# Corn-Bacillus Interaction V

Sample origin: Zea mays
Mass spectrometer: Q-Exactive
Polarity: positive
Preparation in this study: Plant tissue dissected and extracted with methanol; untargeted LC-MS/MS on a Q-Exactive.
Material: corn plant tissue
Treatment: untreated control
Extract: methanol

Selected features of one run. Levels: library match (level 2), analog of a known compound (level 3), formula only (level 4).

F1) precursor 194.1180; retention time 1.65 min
89.0596; 2 / 107.0491; 4 C7H7O+ loss of C4H9NO / 109.9588; 2 / 113.9638; 6 / 131.9743; 3 / 135.0441; 54 C8H7O2+ loss of C3H9N / 136.0476; 6 / 150.0550; 3 C8H8NO2+ loss of C3H8 / 178.0500; 5 / 194.1176; 100 precursor
Annotation: Ion formula C11H16NO2+; adduct and structure open.

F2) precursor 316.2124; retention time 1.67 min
81.0708; 5 C6H9+ / 102.0914; 100 C5H12NO+ / 103.0958; 5 / 115.0400; 4 / 123.1169; 20 C9H15+ loss of C7H15NO5 / 128.1083; 5 / 316.2120; 53 precursor
Annotation: Ion C16H30NO5+, likely [M+H]+ of C16H29NO5; structure open. Likely class: Fatty Acyls.
Chance of each structure for C16H29NO5 [M+H]+: COC(=O)CCC(=O)OCCN1C(C)(C)CC(O)CC1(C)C 0.11; CC1(C)CC(OC(=O)CCCC(=O)O)CC(C)(C)N1CCO (in silico) 0.03; COC(=O)CCC(=O)OC1CC(C)(C)N(CCO)C(C)(C)C1 (in silico) 0.03; not listed 0.83

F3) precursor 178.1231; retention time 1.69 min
88.0216; 1 / 91.0543; 15 C7H7+ loss of C4H9NO / 97.9914; 2 / 116.0019; 1 / 119.0493; 46 C8H7O+ loss of C3H9N / 120.0526; 5 / 150.0551; 10 / 155.9747; 2 / 165.0418; 1 / 178.1228; 100 precursor
Annotation: Ion formula C11H16NO+; adduct and structure open.

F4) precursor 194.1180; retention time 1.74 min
89.0599; 2 / 107.0492; 4 C7H7O+ loss of C4H9NO / 109.9587; 2 / 113.9638; 7 / 131.9745; 4 / 135.0441; 54 C8H7O2+ loss of C3H9N / 136.0475; 5 / 150.0551; 3 C8H8NO2+ loss of C3H8 / 178.0498; 4 / 194.1177; 100 precursor
Annotation: Ion formula C11H16NO2+; adduct and structure open.

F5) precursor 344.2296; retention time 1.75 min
87.0450; 3 / 89.0598; 100 C4H9O2+ / 90.0631; 5 / 133.0860; 66 C6H13O3+ / 134.0910; 5 / 177.1123; 17 C8H17O4+ loss of C6H17NO4 / 239.1502; 4 / 283.1749; 3 / 327.2011; 33 C14H31O8+ loss of NH3 / 328.2048; 6
Annotation: heptaethylene glycol, OCCOCCOCCOCCOCCOCCOCCO; C14H30O8, [M+NH4]+. No standard was run. Likely class: Organooxygen compounds.
Chance of each structure for C14H30O8 [M+NH4]+: heptaethylene glycol, OCCOCCOCCOCCOCCOCCOCCO 0.96; not listed 0.04

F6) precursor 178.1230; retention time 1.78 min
88.0217; 2 / 91.0543; 14 C7H7+ loss of C4H9NO / 97.9914; 2 / 116.0022; 2 / 119.0493; 46 C8H7O+ loss of C3H9N / 120.0525; 5 / 150.0552; 10 / 155.9746; 2 / 165.0424; 2 / 178.1228; 100 precursor
Annotation: Ion formula C11H16NO+; adduct and structure open.

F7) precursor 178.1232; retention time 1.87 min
88.0218; 1 / 91.0543; 14 C7H7+ loss of C4H9NO / 97.9916; 2 / 116.0019; 2 / 119.0493; 45 C8H7O+ loss of C3H9N / 120.0525; 5 / 150.0551; 10 / 155.9746; 2 / 165.0420; 1 / 178.1229; 100 precursor
Annotation: Ion formula C11H16NO+; adduct and structure open.

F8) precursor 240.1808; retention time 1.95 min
89.0598; 3 / 103.0754; 100 C5H11O2+ loss of C5H15NO3 / 104.0787; 7 / 133.0861; 2 / 147.1017; 19 C7H15O3+ loss of C3H11NO2 / 223.1543; 14 C10H23O5+ loss of NH3 / 224.1576; 2
Annotation: Tetraglyme, COCCOCCOCCOCCOC; C10H22O5, [M+NH4]+. No standard was run. Likely class: Organooxygen compounds.
Chance of each structure for C10H22O5 [M+NH4]+: Tetraglyme, COCCOCCOCCOCCOC 0.97; not listed 0.03

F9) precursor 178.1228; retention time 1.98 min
88.0215; 1 / 91.0543; 15 C7H7+ loss of C4H9NO / 97.9915; 3 / 116.0021; 2 / 119.0493; 47 C8H7O+ loss of C3H9N / 120.0525; 4 / 150.0551; 14 / 151.0588; 1 / 155.9750; 2 / 178.1228; 100 precursor
Annotation: Ion formula C11H16NO+; adduct and structure open.

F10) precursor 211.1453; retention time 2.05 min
84.9605; 4 / 86.0966; 43 C5H12N+ loss of C6H7NO2 / 88.0765; 5 C4H10NO+ loss of C7H9NO / 88.9527; 9 / 98.0601; 12 C5H8NO+ loss of C6H11NO / 138.1277; 6 C9H16N+ loss of C2H3NO2 / 155.1543; 8 C9H19N2+ loss of C2O2 / 166.0501; 7 / 183.1494; 19 C10H19N2O+ loss of CO / 211.1444; 100 precursor
Annotation: Ion C11H19N2O2+, likely [M+H]+ of C11H18N2O2; structure open.
Chance of each structure for C11H18N2O2 [M+H]+: Cyclo(proline-leucine), CC(C)CC1NC(=O)C2CCCN2C1=O 0.12; not listed 0.88

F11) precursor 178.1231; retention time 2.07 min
91.0543; 16 C7H7+ loss of C4H9NO / 95.0492; 2 C6H7O+ loss of C5H9N / 97.9914; 3 / 116.0019; 2 / 119.0492; 47 C8H7O+ loss of C3H9N / 120.0525; 5 / 150.0550; 18 / 151.0585; 2 / 155.9749; 2 / 178.1227; 100 precursor
Annotation: Ion formula C11H16NO+; adduct and structure open.

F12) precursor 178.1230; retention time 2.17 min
88.0217; 1 / 91.0543; 14 C7H7+ loss of C4H9NO / 97.9915; 4 / 116.0020; 3 / 119.0493; 47 C8H7O+ loss of C3H9N / 120.0526; 5 / 150.0552; 11 / 155.9748; 1 / 165.0424; 2 / 178.1228; 100 precursor
Annotation: Ion formula C11H16NO+; adduct and structure open.

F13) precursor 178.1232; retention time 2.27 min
88.0216; 2 / 91.0543; 14 C7H7+ loss of C4H9NO / 97.9915; 5 / 116.0021; 4 / 119.0493; 47 C8H7O+ loss of C3H9N / 120.0526; 5 / 150.0552; 11 / 155.9753; 2 / 165.0427; 2 / 178.1229; 100 precursor
Annotation: Ion formula C11H16NO+; adduct and structure open.

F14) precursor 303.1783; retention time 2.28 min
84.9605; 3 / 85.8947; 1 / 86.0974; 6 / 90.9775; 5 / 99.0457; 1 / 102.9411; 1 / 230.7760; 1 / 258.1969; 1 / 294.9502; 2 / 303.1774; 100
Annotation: No confident match or formula.

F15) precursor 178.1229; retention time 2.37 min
88.0215; 2 / 91.0543; 14 C7H7+ loss of C4H9NO / 97.9914; 5 / 116.0019; 4 / 119.0492; 47 C8H7O+ loss of C3H9N / 120.0525; 5 / 150.0549; 11 / 155.9746; 2 / 165.0416; 1 / 178.1227; 100 precursor
Annotation: Ion formula C11H16NO+; adduct and structure open.

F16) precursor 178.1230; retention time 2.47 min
88.0216; 2 / 91.0542; 15 C7H7+ loss of C4H9NO / 97.9913; 5 / 116.0018; 4 / 119.0492; 47 C8H7O+ loss of C3H9N / 120.0525; 5 / 122.0599; 1 / 150.0551; 10 / 155.9751; 2 / 178.1227; 100 precursor
Annotation: Ion formula C11H16NO+; adduct and structure open.

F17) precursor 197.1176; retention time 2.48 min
93.0700; 18 C7H9+ loss of C4H8O3 / 107.0855; 39 C8H11+ loss of C3H6O3 / 125.0027; 17 / 133.1012; 33 C10H13+ loss of CH2O2 + H2O / 135.1168; 52 C10H15+ loss of CH2O3 / 140.0706; 25 / 161.0962; 28 C11H13O+ loss of 2 H2O / 179.1067; 100 C11H15O2+ loss of H2O / 180.1103; 14 / 197.1173; 95 precursor
Annotation: Formula C11H16O3, ion [M+H]+. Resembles Loliolide (CC1(C)CC(O)CC2(C)OC(=O)C=C12) but not peak for peak; possibly an isomer. Compound class: Benzofurans.

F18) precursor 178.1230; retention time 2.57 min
88.0215; 1 / 91.0543; 15 C7H7+ loss of C4H9NO / 97.9914; 5 / 116.0020; 4 / 119.0492; 47 C8H7O+ loss of C3H9N / 120.0525; 4 / 150.0551; 11 / 155.9752; 1 / 165.0418; 2 / 178.1227; 100 precursor
Annotation: Ion formula C11H16NO+; adduct and structure open.

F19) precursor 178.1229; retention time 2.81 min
91.0543; 22 C7H7+ loss of C4H9NO / 97.9914; 6 / 116.0020; 5 / 119.0492; 49 C8H7O+ loss of C3H9N / 119.0856; 29 C9H11+ loss of C2H5NO / 121.0648; 17 C8H9O+ loss of C3H7N / 133.0649; 8 C9H9O+ loss of C2H7N / 150.0551; 11 / 161.0962; 60 C11H13O+ loss of NH3 / 178.1228; 100 precursor
Annotation: Ion formula C11H16NO+; adduct and structure open.

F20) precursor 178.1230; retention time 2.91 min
88.0216; 2 / 91.0543; 15 C7H7+ loss of C4H9NO / 97.9914; 8 / 116.0019; 6 / 119.0492; 50 C8H7O+ loss of C3H9N / 120.0525; 5 / 150.0551; 11 / 155.9745; 2 / 161.0959; 2 C11H13O+ loss of NH3 / 178.1227; 100 precursor
Annotation: Ion formula C11H16NO+; adduct and structure open.

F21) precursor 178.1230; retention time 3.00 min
88.0215; 2 / 91.0542; 14 C7H7+ loss of C4H9NO / 97.9913; 7 / 116.0019; 6 / 119.0492; 47 C8H7O+ loss of C3H9N / 120.0525; 5 / 121.0649; 2 / 150.0550; 10 / 161.0960; 2 C11H13O+ loss of NH3 / 178.1227; 100 precursor
Annotation: Ion formula C11H16NO+; adduct and structure open.

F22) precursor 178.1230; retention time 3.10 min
88.0217; 2 / 91.0542; 15 C7H7+ loss of C4H9NO / 92.0575; 1 / 97.9914; 7 / 116.0019; 5 / 119.0492; 50 C8H7O+ loss of C3H9N / 120.0524; 5 / 150.0551; 10 / 155.9746; 1 / 178.1227; 100 precursor
Annotation: Ion formula C11H16NO+; adduct and structure open.

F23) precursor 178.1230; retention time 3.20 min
88.0216; 2 / 91.0543; 15 C7H7+ loss of C4H9NO / 97.9914; 8 / 116.0019; 7 / 119.0492; 47 C8H7O+ loss of C3H9N / 120.0525; 4 / 122.0603; 1 / 150.0551; 12 / 161.0962; 1 / 178.1228; 100 precursor
Annotation: Ion formula C11H16NO+; adduct and structure open.

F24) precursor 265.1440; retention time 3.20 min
87.0442; 100 C4H7O2+ loss of C11H14O2 / 105.0704; 6 C8H9+ loss of C7H12O4 / 107.0863; 7 C8H11+ loss of C7H10O4 / 133.1021; 7 C10H13+ loss of C5H8O4 / 203.1451; 6 / 219.1420; 19 / 247.1369; 33 / 248.1391; 7 / 249.1505; 11 / 265.1430; 26 precursor
Annotation: Ion formula C15H21O4+; adduct and structure open.

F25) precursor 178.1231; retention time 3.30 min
88.0216; 1 / 91.0542; 15 C7H7+ loss of C4H9NO / 97.9914; 10 / 116.0020; 7 / 119.0492; 51 C8H7O+ loss of C3H9N / 120.0524; 5 / 150.0550; 10 / 151.0588; 1 / 165.0420; 1 / 178.1227; 100 precursor
Annotation: Ion formula C11H16NO+; adduct and structure open.

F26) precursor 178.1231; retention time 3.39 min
88.0215; 2 / 91.0542; 15 C7H7+ loss of C4H9NO / 97.9913; 9 / 116.0019; 7 / 119.0492; 48 C8H7O+ loss of C3H9N / 120.0524; 5 / 134.0123; 1 / 150.0551; 11 / 155.9745; 2 / 178.1227; 100 precursor
Annotation: Ion formula C11H16NO+; adduct and structure open.

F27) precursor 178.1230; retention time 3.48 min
88.0215; 2 / 91.0542; 15 C7H7+ loss of C4H9NO / 97.9914; 9 / 116.0019; 7 / 119.0492; 49 C8H7O+ loss of C3H9N / 120.0525; 5 / 134.0124; 1 / 150.0550; 10 / 155.9746; 1 / 178.1227; 100 precursor
Annotation: Ion formula C11H16NO+; adduct and structure open.

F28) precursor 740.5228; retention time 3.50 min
81.0701; 46 C6H9+ / 93.0707; 17 C7H9+ / 95.0855; 37 C7H11+ / 109.1021; 17 C8H13+ / 121.1020; 7 C9H13+ / 135.1183; 8 / 306.2838; 18 / 599.5035; 100 C39H67O4+ loss of C2H8NO4P / 600.5106; 36 C35H71NO4P+ loss of C6H4O4 / 601.5176; 6 C39H69O4+ loss of C2H6NO4P
Annotation: phosphatidylethanolamine; PE 36:4; C41H74NO8P; [M+H]+. Sum composition; the individual chains are not resolved.

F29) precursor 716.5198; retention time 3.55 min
81.0702; 24 C6H9+ / 83.0862; 8 C6H11+ / 85.1019; 7 C6H13+ / 93.0707; 5 C7H9+ / 95.0855; 27 C7H11+ / 109.1020; 7 C8H13+ / 123.1178; 6 C9H15+ / 447.3575; 5 C25H52O4P+ / 575.5036; 100 C37H67O4+ loss of C2H8NO4P / 576.5076; 53
Annotation: [M+H]+ of PE 34:2, C39H74NO8P (rule-based lipid annotation).

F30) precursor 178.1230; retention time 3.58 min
88.0217; 2 / 91.0543; 16 C7H7+ loss of C4H9NO / 97.9914; 12 / 116.0020; 9 / 119.0492; 51 C8H7O+ loss of C3H9N / 120.0524; 5 / 121.0645; 2 / 134.0126; 1 / 150.0551; 11 / 178.1227; 100 precursor
Annotation: Ion formula C11H16NO+; adduct and structure open.

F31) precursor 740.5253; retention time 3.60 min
79.0548; 11 C6H7+ / 81.0700; 48 C6H9+ / 93.0708; 16 C7H9+ / 95.0857; 37 C7H11+ / 109.1023; 18 / 123.1179; 13 / 135.1180; 12 / 306.2834; 18 / 599.5038; 100 C39H67O4+ loss of C2H8NO4P / 600.5083; 55 C35H71NO4P+ loss of C6H4O4
Annotation: Level 3: PE 36:4 | C41H74NO8P | [M+H]+.

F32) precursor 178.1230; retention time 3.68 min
88.0216; 2 / 91.0543; 15 C7H7+ loss of C4H9NO / 97.9914; 10 / 116.0019; 8 / 119.0492; 49 C8H7O+ loss of C3H9N / 120.0526; 5 / 134.0126; 1 / 135.0316; 1 / 150.0550; 11 / 178.1227; 100 precursor
Annotation: Ion formula C11H16NO+; adduct and structure open.

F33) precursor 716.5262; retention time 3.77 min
81.0700; 36 C6H9+ / 83.0863; 6 C6H11+ / 85.1020; 10 C6H13+ / 95.0856; 33 C7H11+ / 109.1023; 16 C8H13+ / 123.1180; 13 / 278.1940; 11 / 575.5031; 100 C37H67O4+ loss of C2H8NO4P / 576.5082; 51 C33H71NO4P+ loss of C6H4O4 / 577.5201; 10 C37H69O4+ loss of C2H6NO4P
Annotation: phosphatidylethanolamine; PE 34:2; C39H74NO8P; [M+H]+.

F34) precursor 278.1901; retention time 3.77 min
84.0809; 7 C5H10N+ loss of C15H14 / 91.0543; 31 C7H7+ benzyl/tropylium / 105.0699; 25 C8H9+ loss of C12H15N / 117.0699; 23 C9H9+ loss of C11H15N / 155.0856; 8 C12H11+ loss of C8H13N / 191.0855; 12 C15H11+ loss of C5H13N / 218.1091; 6 C17H14+• / 233.1326; 40 C18H17+ loss of C2H7N / 234.1359; 9 / 278.1900; 100 precursor
Annotation: [M+H]+, C20H23N, CN(C)CCC=C1c2ccccc2CCc2ccccc21, Amitriptyline [level 2]. Belongs to Dibenzocycloheptenes.

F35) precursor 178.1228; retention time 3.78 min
88.0215; 2 / 91.0542; 16 C7H7+ loss of C4H9NO / 97.9914; 10 / 116.0019; 7 / 119.0492; 48 C8H7O+ loss of C3H9N / 120.0525; 4 / 121.0647; 1 / 134.0124; 1 / 150.0550; 11 / 178.1227; 100 precursor
Annotation: Ion formula C11H16NO+; adduct and structure open.

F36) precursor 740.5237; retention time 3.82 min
81.0700; 46 C6H9+ / 93.0710; 13 / 95.0856; 39 C7H11+ / 109.1024; 15 / 121.1020; 8 C9H13+ / 123.1181; 13 / 306.2794; 23 C20H36NO+ / 599.5051; 100 C39H67O4+ loss of C2H8NO4P / 600.5070; 56 / 601.5251; 13
Annotation: PE 36:4, C41H74NO8P, [M+H]+; phosphatidylethanolamine by its class-specific fragments.

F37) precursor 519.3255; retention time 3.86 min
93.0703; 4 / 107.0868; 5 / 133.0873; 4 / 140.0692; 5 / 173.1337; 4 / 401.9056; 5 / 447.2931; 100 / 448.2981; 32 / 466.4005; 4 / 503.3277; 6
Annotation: No annotation.

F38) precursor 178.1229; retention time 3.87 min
88.0217; 2 / 91.0543; 14 C7H7+ loss of C4H9NO / 92.0576; 1 / 97.9914; 11 / 116.0019; 8 / 119.0492; 50 C8H7O+ loss of C3H9N / 120.0525; 5 / 121.0650; 1 / 150.0551; 11 / 178.1227; 100 precursor
Annotation: Ion formula C11H16NO+; adduct and structure open.
